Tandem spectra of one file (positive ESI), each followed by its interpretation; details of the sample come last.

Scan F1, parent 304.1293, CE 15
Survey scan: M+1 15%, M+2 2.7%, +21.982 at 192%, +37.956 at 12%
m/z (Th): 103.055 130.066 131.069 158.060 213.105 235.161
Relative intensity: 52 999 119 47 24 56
C15H18N3O4+; most likely C15H17N3O4 as [M+H]+. No structure assigned. Likely class: Carboxylic acids and derivatives. RT = 2.4 min.
Assigned peaks: 158.060 = C10H8NO+; 130.066 = C9H8N+; 103.055 = C8H7+
Structure candidates for C15H17N3O4 [M+H]+, most likely first: indol-3-ylacetylglutamine, NC(=O)CCC(NC(=O)Cc1c[nH]c2ccccc12)C(=O)O (21%); NC(=O)C(CCC(=O)O)NC(=O)Cc1c[nH]c2ccccc12 (in silico) (3%); other (76%)

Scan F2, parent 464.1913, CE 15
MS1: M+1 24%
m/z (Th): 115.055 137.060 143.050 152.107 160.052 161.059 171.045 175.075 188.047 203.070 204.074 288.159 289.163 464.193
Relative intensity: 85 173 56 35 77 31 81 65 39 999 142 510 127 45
C23H30NO9+; most likely C23H29NO9 as [M+H]+. No structure assigned. Likely class: Organooxygen compounds. RT = 5.9 min.
Assigned peaks: 464.193 = precursor; 288.159 = C17H22NO3+; 203.070 = C12H11O3+; 175.075 = C11H11O2+; 171.045 = C11H7O2+; 143.050 = C10H7O+; 137.060 = C8H9O2+; 115.055 = C9H7+
Structure candidates for C23H29NO9 [M+H]+, most likely first: COc1cc(C=CC=CC(=O)N2CCCCC2)ccc1OC1OC(C(=O)O)C(O)C(O)C1O (in silico) (21%); COc1ccc(C=CC=CC(=O)N2CCCCC2)cc1OC1OC(C(=O)O)C(O)C(O)C1O (in silico) (3%); other (76%)

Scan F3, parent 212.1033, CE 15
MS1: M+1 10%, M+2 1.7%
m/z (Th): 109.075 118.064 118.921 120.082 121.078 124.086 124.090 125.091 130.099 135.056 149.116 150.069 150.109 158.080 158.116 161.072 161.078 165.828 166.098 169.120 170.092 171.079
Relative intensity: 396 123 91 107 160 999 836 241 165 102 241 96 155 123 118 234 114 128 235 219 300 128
Best ion formula, uncertain: C9H14N3O3+. Likely class: Carboxylic acids and derivatives. RT = 0.8 min.
Assigned peaks: 170.092 = C7H12N3O2+ (loss of C2H2O); 166.098 = C8H12N3O+ (loss of CH2O2); 158.080 = C7H12NO3+ (loss of C2H2N2); 135.056 = C7H7N2O+ (loss of C2H7NO2); 124.086 = C6H10N3+ (loss of C3H4O3); 120.082 = C8H10N+ (loss of CH4N2O3); 109.075 = C6H9N2+
Structure candidates for C9H13N3O3 [M+H]+, most likely first: N-Acetyl-1-methyl-histidine, CC(=O)NC(Cc1cn(C)cn1)C(=O)O (38%); other (62%)

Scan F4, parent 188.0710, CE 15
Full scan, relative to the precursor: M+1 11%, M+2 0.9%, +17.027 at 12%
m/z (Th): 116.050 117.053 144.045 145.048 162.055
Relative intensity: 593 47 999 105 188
Ion formula C11H10NO2+; adduct and structure open. Likely class: Indoles and derivatives. RT = 2.0 min.
Assigned peaks: 162.055 = C9H8NO2+ (loss of C2H2); 144.045 = C9H6NO+ (loss of C2H4O); 116.050 = C8H6N+ (loss of C3H4O2)

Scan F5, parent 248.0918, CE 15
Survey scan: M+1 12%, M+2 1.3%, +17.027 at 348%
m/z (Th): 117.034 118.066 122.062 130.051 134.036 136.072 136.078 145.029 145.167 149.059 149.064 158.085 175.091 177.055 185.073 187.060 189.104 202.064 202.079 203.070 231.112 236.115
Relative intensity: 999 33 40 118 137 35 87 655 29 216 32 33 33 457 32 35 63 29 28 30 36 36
C13H14NO4+; most likely C13H13NO4 as [M+H]+. No structure assigned. RT = 2.3 min.
Assigned peaks: 177.055 = C10H9O3+ (loss of C3H5NO); 149.059 = C9H9O2+ (loss of C4H5NO2); 145.029 = C9H5O2+; 130.051 = C5H8NO3+; 117.034 = C8H5O+
Structure candidates for C13H13NO4 [M+H]+, most likely first: 2-cyanoethyl (E)-3-(4-hydroxy-3-methoxyphenyl)prop-2-enoate, COc1cc(C=CC(=O)OCCC#N)ccc1O (22%); C=CC(=O)NC(=O)C=Cc1ccc(O)c(OC)c1 (in silico) (4%); other (74%)

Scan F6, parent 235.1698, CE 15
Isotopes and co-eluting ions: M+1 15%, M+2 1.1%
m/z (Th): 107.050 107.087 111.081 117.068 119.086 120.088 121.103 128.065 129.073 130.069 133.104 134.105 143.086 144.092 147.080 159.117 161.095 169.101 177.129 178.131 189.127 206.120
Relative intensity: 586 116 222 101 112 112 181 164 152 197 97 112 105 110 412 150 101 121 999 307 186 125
Ion formula C15H23O2+; adduct and structure open. RT = 2.8 min.
Assigned peaks: 189.127 = C13H17O+ (loss of C2H6O); 177.129 = C12H17O+ (loss of C3H6O); 169.101 = C13H13+ (loss of C2H10O2); 161.095 = C11H13O+ (loss of C4H10O); 159.117 = C12H15+ (loss of C3H8O2); 147.080 = C10H11O+ (loss of C5H12O); 121.103 = C9H13+; 119.086 = C9H11+; 111.081 = C7H11O+; 107.050 = C7H7O+
Structure candidates for C15H22O2 [M+H]+, most likely first: Curcumenone, CC(=O)CCC1C2CC(=C(C)C)C(=O)CC12C (14%); other (86%)

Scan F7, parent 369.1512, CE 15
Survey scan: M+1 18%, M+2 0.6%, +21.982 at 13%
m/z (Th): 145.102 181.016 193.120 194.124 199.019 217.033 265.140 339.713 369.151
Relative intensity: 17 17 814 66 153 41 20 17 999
C16H26NaO8+; most likely C16H26O8 as [M+Na]+. No structure assigned. RT = 4.6 min.
Assigned peaks: 369.151 = precursor; 193.120 = C10H18NaO2+

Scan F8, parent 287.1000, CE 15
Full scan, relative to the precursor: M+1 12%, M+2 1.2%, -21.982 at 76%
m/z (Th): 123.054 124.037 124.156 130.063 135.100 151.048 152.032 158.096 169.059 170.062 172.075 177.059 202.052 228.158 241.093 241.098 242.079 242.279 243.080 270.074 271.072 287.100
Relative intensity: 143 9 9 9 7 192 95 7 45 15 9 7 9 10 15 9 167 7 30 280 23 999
[M+Na]+ of C13H16N2O4: Phenylacetylglutamine, NC(=O)CCC(NC(=O)Cc1ccccc1)C(=O)O. Likely class: Carboxylic acids and derivatives. RT = 2.3 min.
Assigned peaks: 287.100 = precursor; 270.074 = C13H13NNaO4+ (loss of NH3); 242.079 = C12H13NNaO3+ (loss of CH3NO); 241.093 = C12H14N2NaO2+ (loss of CH2O2); 169.059 = C5H10N2NaO3+; 152.032 = C5H7NNaO3+; 151.048 = C5H8N2NaO2+
Structure candidates for C13H16N2O4 [M+Na]+, most likely first: Phenylacetylglutamine, NC(=O)CCC(NC(=O)Cc1ccccc1)C(=O)O (92%); other (8%)

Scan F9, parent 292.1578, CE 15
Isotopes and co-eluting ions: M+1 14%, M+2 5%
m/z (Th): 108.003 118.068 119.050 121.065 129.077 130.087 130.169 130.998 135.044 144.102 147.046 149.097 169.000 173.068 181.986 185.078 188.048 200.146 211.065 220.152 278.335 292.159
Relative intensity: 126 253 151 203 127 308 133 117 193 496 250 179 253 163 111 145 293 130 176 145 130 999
No annotation. RT = 2.5 min

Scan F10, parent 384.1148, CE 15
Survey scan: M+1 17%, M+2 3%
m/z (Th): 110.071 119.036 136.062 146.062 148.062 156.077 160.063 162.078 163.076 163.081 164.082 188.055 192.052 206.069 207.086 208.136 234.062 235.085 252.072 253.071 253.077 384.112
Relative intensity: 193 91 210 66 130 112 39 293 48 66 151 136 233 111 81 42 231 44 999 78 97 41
[M+H]+ of C14H17N5O8. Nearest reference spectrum S-N6-succinyladenosine, O=C(O)CC(Nc1ncnc2c1ncn2C1OC(CO)C(O)C1O)C(=O)O; the fit is partial, so an isomer is as likely. Compound class: Nucleosides, nucleotides, and analogues / Purine nucleosides. RT = 1.8 min.
Assigned peaks: 384.112 = precursor; 162.078 = C7H8N5+; 148.062 = C6H6N5+; 119.036 = C5H3N4+

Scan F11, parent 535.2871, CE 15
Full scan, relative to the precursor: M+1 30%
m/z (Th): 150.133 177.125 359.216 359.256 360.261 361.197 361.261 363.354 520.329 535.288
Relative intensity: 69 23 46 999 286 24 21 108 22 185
C27H44NaO9+; most likely C27H44O9 as [M+Na]+. No structure assigned. Likely class: Steroids and steroid derivatives. RT = 6.9 min.
Assigned peaks: 535.288 = precursor; 359.256 = C21H36NaO3+
Structure candidates for C27H44O9 [M+Na]+, most likely first: Pregnanetriol 3a-O-b-glucuronide, CC(O)C1(O)CCC2C3CCC4CC(OC5OC(C(=O)O)C(O)C(O)C5O)CCC4(C)C3CCC21C (9%); CC(O)C1CCC2C3CC(O)C4CC(OC5OC(C(=O)O)C(O)C(O)C5O)CCC4(C)C3CCC12C (4%); other (87%)

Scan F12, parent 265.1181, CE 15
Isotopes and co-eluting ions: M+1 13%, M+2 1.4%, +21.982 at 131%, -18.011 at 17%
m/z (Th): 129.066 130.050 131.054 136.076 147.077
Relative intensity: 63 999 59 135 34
[M+H]+ of C13H16N2O4: Phenylacetylglutamine, NC(=O)CCC(NC(=O)Cc1ccccc1)C(=O)O. Likely class: Carboxylic acids and derivatives. RT = 2.3 min.
Assigned peaks: 136.076 = C8H10NO+ (piece *NC(=O)Cc1ccccc1); 130.050 = C5H8NO3+ (piece *C(CCC(N)=O)C(=O)O); 129.066 = C5H9N2O2+
Structure candidates for C13H16N2O4 [M+H]+, most likely first: Phenylacetylglutamine, NC(=O)CCC(NC(=O)Cc1ccccc1)C(=O)O (94%); other (6%)

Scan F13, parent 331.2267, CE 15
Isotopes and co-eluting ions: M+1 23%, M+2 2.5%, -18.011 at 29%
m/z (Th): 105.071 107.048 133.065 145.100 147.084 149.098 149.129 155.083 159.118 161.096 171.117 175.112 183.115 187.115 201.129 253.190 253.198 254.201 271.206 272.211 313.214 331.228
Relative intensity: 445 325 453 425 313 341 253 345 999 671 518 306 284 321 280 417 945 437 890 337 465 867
Ion formula C21H31O3+; adduct and structure open. RT = 5.8 min.
Assigned peaks: 331.228 = precursor; 313.214 = C21H29O2+ (loss of H2O); 271.206 = C19H27O+ (loss of C2H4O2); 201.129 = C14H17O+; 175.112 = C12H15O+; 171.117 = C13H15+; 161.096 = C11H13O+; 159.118 = C12H15+; 145.100 = C11H13+; 133.065 = C9H9O+; 105.071 = C8H9+

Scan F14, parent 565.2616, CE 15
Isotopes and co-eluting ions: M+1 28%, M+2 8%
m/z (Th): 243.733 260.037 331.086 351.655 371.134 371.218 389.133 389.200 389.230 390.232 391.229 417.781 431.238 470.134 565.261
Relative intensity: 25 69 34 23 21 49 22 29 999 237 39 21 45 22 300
C27H42NaO11+; most likely C27H42O11 as [M+Na]+. No structure assigned. Likely class: Steroids and steroid derivatives. RT = 5.8 min.
Assigned peaks: 565.261 = precursor; 431.238 = C23H36NaO6+; 389.230 = C21H34NaO5+; 371.218 = C21H32NaO4+
Structure candidates for C27H42O11 [M+Na]+, most likely first: Cortolone-3-glucuronide, CC12CC(OC3OC(C(=O)O)C(O)C(O)C3O)CCC1CCC1C2C(=O)CC2(C)C1CCC2(O)C(O)CO (21%); CC12CCC(O)CC1CCC1C2C(O)CC2(C)C1CCC2(O)C(=O)COC1OC(C(=O)O)C(O)C(O)C1O (11%); CC12CCC(OC3OC(C(=O)O)C(O)C(O)C3O)CC1CCC1C2C(O)CC2(C)C1CCC2(O)C(=O)CO (8%); CC12CC(=O)C(OC3OC(C(=O)O)C(O)C(O)C3O)CC1CCC1C2C(O)CC2(C)C1CCC2(O)CCO (5%); other (55%)

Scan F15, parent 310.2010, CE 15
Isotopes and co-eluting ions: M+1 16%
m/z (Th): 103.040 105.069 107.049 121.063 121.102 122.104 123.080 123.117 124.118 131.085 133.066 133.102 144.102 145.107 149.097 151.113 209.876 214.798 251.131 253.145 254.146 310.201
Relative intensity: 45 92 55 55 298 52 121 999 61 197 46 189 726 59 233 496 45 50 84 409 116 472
Ion formula C17H28NO4+; adduct and structure open. RT = 6.2 min.
Assigned peaks: 310.201 = precursor; 253.145 = C14H21O4+ (loss of C3H7N); 151.113 = C10H15O+; 149.097 = C10H13O+; 144.102 = C7H14NO2+; 133.102 = C10H13+; 133.066 = C9H9O+; 131.085 = C10H11+; 123.117 = C9H15+; 123.080 = C8H11O+; 121.102 = C9H13+; 107.049 = C7H7O+; 105.069 = C8H9+; 103.040 = C4H7O3+

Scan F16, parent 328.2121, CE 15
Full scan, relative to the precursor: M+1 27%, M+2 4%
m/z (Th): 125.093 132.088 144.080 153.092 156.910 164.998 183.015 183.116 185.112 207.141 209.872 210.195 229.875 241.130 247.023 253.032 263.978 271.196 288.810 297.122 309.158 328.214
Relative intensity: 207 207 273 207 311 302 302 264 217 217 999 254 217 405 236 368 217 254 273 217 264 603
No confident match or formula. RT = 4.8 min

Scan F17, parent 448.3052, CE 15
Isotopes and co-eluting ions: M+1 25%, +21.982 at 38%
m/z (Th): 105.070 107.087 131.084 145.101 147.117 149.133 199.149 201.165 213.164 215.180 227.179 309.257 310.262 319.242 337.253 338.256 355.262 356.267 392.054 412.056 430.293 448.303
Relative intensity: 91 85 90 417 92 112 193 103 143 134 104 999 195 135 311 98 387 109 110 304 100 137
C26H42NO5+; most likely C26H41NO5 as [M+H]+. No structure assigned. Likely class: Steroids and steroid derivatives. RT = 7.2 min.
Assigned peaks: 448.303 = precursor; 430.293 = C26H40NO4+ (loss of H2O); 355.262 = C24H35O2+ (loss of C2H7NO3); 337.253 = C24H33O+; 319.242 = C24H31+; 309.257 = C23H33+; 227.179 = C17H23+; 215.180 = C16H23+; 213.164 = C16H21+; 201.165 = C15H21+; 199.149 = C15H19+; 149.133 = C11H17+; 147.117 = C11H15+; 145.101 = C11H13+; 131.084 = C10H11+; 107.087 = C8H11+; 105.070 = C8H9+
Structure candidates for C26H41NO5 [M+H]+, most likely first: CC(CCC(=O)NCC(=O)O)C1CCC2C3CCC4CC(O)CCC4(C)C3CC(=O)C12C (in silico) (12%); other (88%)

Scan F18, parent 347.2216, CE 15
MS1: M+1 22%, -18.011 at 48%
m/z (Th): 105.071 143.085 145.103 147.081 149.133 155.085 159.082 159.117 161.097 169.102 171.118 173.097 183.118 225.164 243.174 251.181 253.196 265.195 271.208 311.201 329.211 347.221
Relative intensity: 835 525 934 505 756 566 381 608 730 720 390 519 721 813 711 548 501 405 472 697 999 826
Ion formula C21H31O4+; adduct and structure open. RT = 6.1 min.
Assigned peaks: 347.221 = precursor; 329.211 = C21H29O3+ (loss of H2O); 311.201 = C21H27O2+ (loss of 2 H2O); 271.208 = C19H27O+ (loss of C2H4O3); 265.195 = C20H25+ (loss of CH6O4); 253.196 = C19H25+ (loss of C2H6O4); 251.181 = C19H23+ (loss of C2H8O4); 243.174 = C17H23O+; 225.164 = C17H21+; 183.118 = C14H15+; 173.097 = C12H13O+; 171.118 = C13H15+; 169.102 = C13H13+; 161.097 = C11H13O+; 159.117 = C12H15+; 155.085 = C12H11+; 149.133 = C11H17+; 147.081 = C10H11O+; 143.085 = C11H11+; 105.071 = C8H9+
Structure candidates, most likely first: CC12CCCC=C1CCC1C2C(=O)CC2(C)C1CCC2(O)C(=O)CO as [M+H]+ (30%); Tetrahydrocortisone, CC12CCC(O)CC1CCC1C2C(=O)CC2(C)C1CCC2(O)C(=O)CO as [M+H-H2O]+ (22%); other (48%)

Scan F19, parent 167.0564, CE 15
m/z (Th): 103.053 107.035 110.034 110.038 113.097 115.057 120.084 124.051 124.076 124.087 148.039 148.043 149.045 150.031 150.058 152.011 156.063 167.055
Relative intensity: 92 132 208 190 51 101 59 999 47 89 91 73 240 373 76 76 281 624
C6H7N4O2+; most likely C6H6N4O2 as [M+H]+. No structure assigned. RT = 1.5 min.
Assigned peaks: 167.055 = precursor; 150.031 = C6H4N3O2+ (loss of NH3); 149.045 = C6H5N4O+ (loss of H2O); 124.051 = C5H6N3O+ (loss of HNCO); 110.034 = C4H4N3O+ (loss of C2H3NO); 107.035 = C4H3N4+ (loss of C2H4O2)
Structure candidates for C6H6N4O2 [M+H]+, most likely first: 1-Methylxanthine, Cn1c(=O)[nH]c2nc[nH]c2c1=O (34%); 3-Methylxanthine, Cn1c(=O)[nH]c(=O)c2[nH]cnc21 (6%); other (60%)

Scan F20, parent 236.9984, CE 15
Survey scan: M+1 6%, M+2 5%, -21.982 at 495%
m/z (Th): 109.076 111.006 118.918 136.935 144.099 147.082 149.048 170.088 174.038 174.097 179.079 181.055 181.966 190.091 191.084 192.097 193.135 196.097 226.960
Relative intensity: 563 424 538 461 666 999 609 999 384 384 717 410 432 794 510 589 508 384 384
Unassigned. RT = 0.9 min

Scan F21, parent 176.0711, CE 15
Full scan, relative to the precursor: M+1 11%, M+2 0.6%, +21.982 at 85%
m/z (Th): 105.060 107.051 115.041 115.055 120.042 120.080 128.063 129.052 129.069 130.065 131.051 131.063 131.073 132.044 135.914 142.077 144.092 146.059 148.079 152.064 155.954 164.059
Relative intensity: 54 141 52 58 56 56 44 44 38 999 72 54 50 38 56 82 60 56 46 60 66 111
Ion formula C10H10NO2+; adduct and structure open. RT = 2.8 min.
Assigned peaks: 146.059 = C9H8NO+ (loss of CH2O); 131.051 = C9H7O+ (loss of CH3NO); 130.065 = C9H8N+ (loss of CH2O2); 120.080 = C8H10N+ (loss of C2O2); 115.055 = C9H7+ (loss of CH3NO2)

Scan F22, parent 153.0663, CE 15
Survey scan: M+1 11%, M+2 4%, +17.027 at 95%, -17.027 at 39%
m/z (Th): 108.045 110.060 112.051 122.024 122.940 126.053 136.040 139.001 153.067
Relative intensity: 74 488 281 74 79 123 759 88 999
Ion formula C7H9N2O2+; adduct and structure open. Likely class: Pyridines and derivatives. RT = 1.2 min.
Assigned peaks: 153.067 = precursor; 136.040 = C7H6NO2+ (loss of NH3); 122.024 = C6H4NO2+ (loss of CH5N); 110.060 = C6H8NO+ (loss of HNCO); 108.045 = C6H6NO+ (loss of CH3NO)

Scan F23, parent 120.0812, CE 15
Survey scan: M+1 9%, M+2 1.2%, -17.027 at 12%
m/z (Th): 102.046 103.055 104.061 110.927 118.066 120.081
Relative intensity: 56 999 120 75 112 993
Ion formula C8H10N+; adduct and structure open. RT = 1.6 min.
Assigned peaks: 120.081 = precursor; 103.055 = C8H7+ (loss of NH3)

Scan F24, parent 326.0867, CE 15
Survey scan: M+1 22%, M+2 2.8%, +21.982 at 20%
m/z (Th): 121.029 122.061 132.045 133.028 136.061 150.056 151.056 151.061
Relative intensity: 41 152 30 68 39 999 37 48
C14H16NO8+; most likely C14H15NO8 as [M+H]+. No structure assigned. Likely class: Organooxygen compounds. RT = 1.3 min.
Assigned peaks: 150.056 = C8H8NO2+; 133.028 = C8H5O2+; 122.061 = C7H8NO+; 121.029 = C7H5O2+

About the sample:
Acquired on: Waters SYNAPT G2-S
